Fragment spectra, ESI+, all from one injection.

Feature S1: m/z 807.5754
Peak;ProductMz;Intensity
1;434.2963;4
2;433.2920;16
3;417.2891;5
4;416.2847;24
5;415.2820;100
Composition C48H80NaO8+; not identified further. (p = 0.97). Retention 5.8 min.
Peak formulas, by exact mass: 433.2920 C24H42NaO5+

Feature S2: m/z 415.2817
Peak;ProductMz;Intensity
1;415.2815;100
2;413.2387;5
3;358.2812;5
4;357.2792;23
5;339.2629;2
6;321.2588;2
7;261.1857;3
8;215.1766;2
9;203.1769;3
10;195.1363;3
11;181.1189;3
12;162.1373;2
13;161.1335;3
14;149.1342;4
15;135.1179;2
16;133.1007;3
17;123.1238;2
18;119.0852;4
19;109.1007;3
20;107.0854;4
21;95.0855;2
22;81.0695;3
C24H40O4, [M+Na]+: Deoxycholic acid or an isomer (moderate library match). C1C(O)CCC2(C)C1CCC1C2CC(O)C2(C)C(C(C)CCC(=O)O)CCC12 The spectrum does not separate it from Isodeoxycholic acid (CC(CCC(=O)O)C1CCC2C3C(O)CC4CCCCC4(C)C3CC(O)C12C). Compound class: Lipids and lipid-like molecules > Steroids and steroid derivatives. May be an in-source fragment of S1. Retention 5.8 min.
Peak formulas, by exact mass: 81.0695 C6H9+; 95.0855 C7H11+; 107.0854 C8H11+; 109.1007 C8H13+; 119.0852 C9H11+; 133.1007 C10H13+; 181.1189 C9H18NaO2+; 195.1363 C10H20NaO2+; 321.2588 C24H33+ (loss of H7NaO4); 357.2792 C24H37O2+ (loss of H3NaO2); 415.2815 C24H40NaO4+ precursor

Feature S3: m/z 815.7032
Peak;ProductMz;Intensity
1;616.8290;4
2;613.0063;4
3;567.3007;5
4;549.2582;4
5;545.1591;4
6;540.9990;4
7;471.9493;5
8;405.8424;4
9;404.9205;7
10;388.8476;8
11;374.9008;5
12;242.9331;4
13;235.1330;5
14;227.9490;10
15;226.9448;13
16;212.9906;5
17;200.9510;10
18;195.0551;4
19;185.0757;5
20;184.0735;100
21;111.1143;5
Fragments are those of a sphingomyelin. Mass fits SM 42:1;O2, C47H95N2O6P, as [M+H]+. Retention 6.2 min.
Peak formulas, by exact mass: 184.0735 C5H15NO4P+; 235.1330 C14H19O3+

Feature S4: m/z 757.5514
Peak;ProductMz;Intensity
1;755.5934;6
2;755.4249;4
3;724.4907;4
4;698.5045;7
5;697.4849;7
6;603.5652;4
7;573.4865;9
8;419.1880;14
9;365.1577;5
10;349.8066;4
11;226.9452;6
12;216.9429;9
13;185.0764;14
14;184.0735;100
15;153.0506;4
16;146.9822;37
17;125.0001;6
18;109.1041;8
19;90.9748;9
Composition C41H78N2O8P+; not identified further. Likely class: Glycerophospholipids. (p = 0.93). Retention 6.4 min.
Peak formulas, by exact mass: 125.0001 C2H6O4P+; 153.0506 C3H9N2O5+; 184.0735 C5H15NO4P+

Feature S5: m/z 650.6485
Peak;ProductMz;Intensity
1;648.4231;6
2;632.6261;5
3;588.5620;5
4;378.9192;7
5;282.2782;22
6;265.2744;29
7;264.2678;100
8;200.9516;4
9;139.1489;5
Lipid: Cer 18:1;O2/24:0 (C42H83NO3, [M+H]+). Retention 6.6 min.
Peak formulas, by exact mass: 139.1489 C10H19+; 264.2678 C18H34N+; 282.2782 C18H36NO+

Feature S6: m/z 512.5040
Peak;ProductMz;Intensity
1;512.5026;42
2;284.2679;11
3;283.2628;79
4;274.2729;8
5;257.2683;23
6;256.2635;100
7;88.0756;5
Composition C32H66NO3+; not identified further. (p = 0.99). Retention 6.7 min.
Peak formulas, by exact mass: 88.0756 C4H10NO+; 256.2635 C16H34NO+; 274.2729 C16H36NO2+; 283.2628 C18H35O2+; 512.5026 C32H66NO3+ precursor

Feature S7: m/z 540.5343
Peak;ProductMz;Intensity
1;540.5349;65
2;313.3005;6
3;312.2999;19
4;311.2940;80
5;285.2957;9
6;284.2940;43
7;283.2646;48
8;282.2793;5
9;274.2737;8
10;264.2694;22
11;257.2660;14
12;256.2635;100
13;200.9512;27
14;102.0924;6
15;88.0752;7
Composition C34H70NO3+; not identified further. (p = 0.99). Retention 6.9 min.
Peak formulas, by exact mass: 88.0752 C4H10NO+; 256.2635 C16H34NO+; 264.2694 C18H34N+; 274.2737 C16H36NO2+; 282.2793 C18H36NO+; 283.2646 C18H35O2+; 284.2940 C18H38NO+; 311.2940 C20H39O2+; 540.5349 C34H70NO3+ precursor

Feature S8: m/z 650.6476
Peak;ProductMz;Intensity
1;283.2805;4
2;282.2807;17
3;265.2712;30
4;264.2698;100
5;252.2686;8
ceramide; Cer 18:1;O2/24:0; C42H83NO3; [M+H]+. Double-bond positions are not determined. Retention 7.0 min.
Peak formulas, by exact mass: 252.2686 C17H34N+; 264.2698 C18H34N+; 282.2807 C18H36NO+

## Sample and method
MS platform: maXis
Study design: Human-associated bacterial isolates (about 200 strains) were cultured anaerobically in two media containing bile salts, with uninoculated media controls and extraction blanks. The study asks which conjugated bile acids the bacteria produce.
Sample: medium: fecal culture medium with bile salts; extract: methanol; time: 72 h anaerobic incubation; method: polar C18 reverse phase, positive ESI, maXis Q-ToF; strain: Prevotella oris F0302; run type: medium control
Project: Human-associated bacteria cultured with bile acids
